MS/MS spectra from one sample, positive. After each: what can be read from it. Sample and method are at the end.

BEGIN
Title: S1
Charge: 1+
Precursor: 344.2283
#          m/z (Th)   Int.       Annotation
1          70.065     33
2          72.081     92
3          84.081     33
4          86.096     33
5          89.060     999        C4H9O2+ (piece *CCOCCO)
6          133.086    465        C6H13O3+ (piece *CCOCCOCCO)
7          177.112    106        C8H17O4+ (piece *CCOCCOCCOCCO)
8          198.112    35
9          297.181    39
10         327.201    161        C14H31O8+ (NH3 lost)
END
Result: [M+NH4]+ of C14H30O8: heptaethylene glycol, OCCOCCOCCOCCOCCOCCOCCO. Likely class: Organooxygen compounds. Elutes at 135 s.
Ranked candidates for C14H30O8 [M+NH4]+: heptaethylene glycol, OCCOCCOCCOCCOCCOCCOCCO (0.93) | something else (0.07)

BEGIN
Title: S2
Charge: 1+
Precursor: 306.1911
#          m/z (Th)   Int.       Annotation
1          62.061     137        C2H8NO+
2          72.045     67         C3H6NO+
3          132.065    186        C5H10NO3+
4          210.149    397        C12H20NO2+ (C2H8O4 lost)
5          228.159    758        C12H22NO3+ (C2H6O3 lost)
6          246.170    879        C12H24NO4+ (C2H4O2 lost)
7          252.160    273        C14H22NO3+ (3 H2O lost)
8          270.170    204        C14H24NO4+ (2 H2O lost)
9          288.180    144        C14H26NO5+ (H2O lost)
10         306.191    999        C14H28NO6+ precursor
END
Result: C14H28NO6+; most likely C14H27NO6 as [M+H]+. No structure assigned. Elutes at 136 s.

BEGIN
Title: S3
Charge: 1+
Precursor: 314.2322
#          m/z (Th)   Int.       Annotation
1          73.029     102        C3H5O2+
2          84.081     163        C5H10N+
3          86.096     257        C5H12N+
4          133.101    84         C10H13+
5          149.097    89         C10H13O+
6          167.106    91         C10H15O2+
7          208.100    111
8          237.149    299        C14H21O3+ (C3H11NO lost)
9          255.159    999        C14H23O4+ (C3H9N lost)
10         314.234    912        C17H32NO4+ precursor
END
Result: Composition C17H32NO4+; not identified further. Elutes at 138 s.

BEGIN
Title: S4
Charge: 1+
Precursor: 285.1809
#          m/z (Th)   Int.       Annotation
1          55.055     24         C4H7+
2          83.049     11         C5H7O+
3          86.096     19         C5H12N+
4          101.060    140        C5H9O2+
5          108.081    60         C7H10N+
6          122.096    28         C8H12N+
7          150.091    31         C9H12NO+
8          158.117    18         C8H16NO2+
9          168.102    117        C9H14NO2+
10         285.181    999        C14H25N2O4+ precursor
END
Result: Ion formula probably C14H25N2O4+. Elutes at 138 s.
Ranked candidates for C14H24N2O4 [M+H]+: O=C(O)CCCCN=CCCC=NCCCCC(=O)O (in silico) (0.13) | something else (0.87)

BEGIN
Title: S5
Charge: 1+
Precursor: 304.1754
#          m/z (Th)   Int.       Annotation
1          72.045     256        C3H6NO+
2          72.081     46         C4H10N+
3          84.081     51         C5H10N+
4          100.076    52         C5H10NO+
5          101.060    117        C5H9O2+
6          118.050    999        C4H8NO3+
7          118.086    96         C5H12NO2+
8          188.070    72         C11H10NO2+
9          258.170    34
10         304.175    108        C14H26NO6+ precursor
END
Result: Ion formula probably C14H26NO6+. Elutes at 139 s.
Ranked candidates for C14H25NO6 [M+H]+: CC(C)(C)OC(=O)CN(CC(=O)O)CC(=O)OC(C)(C)C (0.23) | something else (0.77)

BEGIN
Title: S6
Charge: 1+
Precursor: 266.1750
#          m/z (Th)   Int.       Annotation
1          55.055     27         C4H7+
2          84.081     32         C5H10N+
3          95.086     14         C7H11+
4          101.060    40         C5H9O2+
5          122.072    11
6          166.123    114        C10H16NO+
7          204.139    118        C13H18NO+ (C2H6O2 lost)
8          204.175    27         C14H22N+ (CH2O3 lost)
9          222.149    23         C13H20NO2+ (C2H4O lost)
10         266.175    999        C15H24NO3+ precursor
END
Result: Composition C15H24NO3+; not identified further. Elutes at 139 s.

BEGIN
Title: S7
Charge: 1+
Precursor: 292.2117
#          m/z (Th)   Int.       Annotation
1          62.060     159        C2H8NO+
2          70.066     216        C4H8N+
3          81.070     92         C6H9+
4          84.081     102        C5H10N+
5          118.086    238        C5H12NO2+
6          195.139    165        C12H19O2+ (C2H11NO3 lost)
7          244.191    58         C13H26NO3+ (CH4O2 lost)
8          256.191    248        C14H26NO3+ (2 H2O lost)
9          274.201    705        C14H28NO4+ (H2O lost)
10         292.212    999        C14H30NO5+ precursor
END
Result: C14H30NO5+; most likely C14H29NO5 as [M+H]+. No structure assigned. Elutes at 140 s.

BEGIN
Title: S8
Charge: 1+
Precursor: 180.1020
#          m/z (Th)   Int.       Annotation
1          55.055     307        C4H7+
2          59.050     63         C3H7O+
3          80.050     999        C5H6N+
4          83.049     152        C5H7O+ (C5H7NO lost)
5          94.065     97         C6H8N+ (C4H6O2 lost)
6          101.060    579        C5H9O2+ (C5H5N lost)
7          119.086    36
8          120.081    62         C8H10N+ (C2H4O2 lost)
9          150.091    104        C9H12NO+ (CH2O lost)
10         180.102    817        C10H14NO2+ precursor
END
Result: Composition C10H14NO2+; not identified further. Elutes at 141 s.
Ranked candidates for C10H14NO2 [M]+: carboxybutylpyridinium, O=C(O)CCCC[n+]1ccccc1 (0.29) | something else (0.71)

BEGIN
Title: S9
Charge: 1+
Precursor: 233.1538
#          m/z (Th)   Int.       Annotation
1          105.070    222        C8H9+
2          133.101    290        C10H13+
3          135.080    240        C9H11O+ (C6H10O lost)
4          146.060    272
5          168.138    212
6          173.096    203        C12H13O+ (C3H8O lost)
7          173.133    606        C13H17+ (C2H4O2 lost)
8          187.149    181        C14H19+ (CH2O2 lost)
9          215.143    301        C15H19O+ (H2O lost)
10         233.153    999        C15H21O2+ precursor
END
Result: Precursor ion composition C15H21O2+; no structure assigned. Elutes at 142 s.

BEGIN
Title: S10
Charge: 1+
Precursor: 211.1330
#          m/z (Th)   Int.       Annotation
1          81.034     377        C5H5O+
2          81.070     173        C6H9+
3          83.049     165        C5H7O+
4          83.086     202        C6H11+
5          95.049     213        C6H7O+
6          97.065     999        C6H9O+
7          105.070    169        C8H9+
8          133.101    174        C10H13+ (C2H6O3 lost)
9          193.122    302        C12H17O2+ (H2O lost)
10         211.132    215        C12H19O3+ precursor
END
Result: Composition C12H19O3+; not identified further. Elutes at 142 s.

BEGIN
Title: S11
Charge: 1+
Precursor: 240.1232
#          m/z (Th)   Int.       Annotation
1          69.070     66         C5H9+
2          70.065     12
3          86.097     15
4          126.055    237        C6H8NO2+
5          138.055    25         C7H8NO2+
6          152.070    24         C8H10NO2+ (C4H8O2 lost)
7          194.118    461        C11H16NO2+ (CH2O2 lost)
8          222.111    18
9          240.123    999        C12H18NO4+ precursor
END
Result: C12H18NO4+; most likely C12H17NO4 as [M+H]+. No structure assigned. Likely class: Carboxylic acids and derivatives. Elutes at 143 s.
Ranked candidates for C12H17NO4 [M+H]+: Cc1c(O)c(=O)ccn1C(CC(C)C)C(=O)O (0.14) | Cc1cc(O)cc(=O)n1C(CC(C)C)C(=O)O (0.10) | CCC(C)C(C(=O)O)n1ccc(=O)c(O)c1C (0.04) | something else (0.72)

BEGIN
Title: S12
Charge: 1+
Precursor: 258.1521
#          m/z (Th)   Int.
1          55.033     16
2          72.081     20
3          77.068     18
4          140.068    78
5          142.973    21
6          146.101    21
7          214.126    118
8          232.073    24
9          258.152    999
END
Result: No annotation. Elutes at 143 s.

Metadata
Organism or sample type: Mus musculus
Instrument: Q Exactive
Sleep: ad libitum
Treatment: MV
Extract: methanol-water (1:1)
Method: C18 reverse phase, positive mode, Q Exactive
Strain: C57BL/6N
Material: stool
Time: surgery
Latitude and longitude as deposited: 42.06 N, 87.67 W
Dataset: ONR Primary - Stool
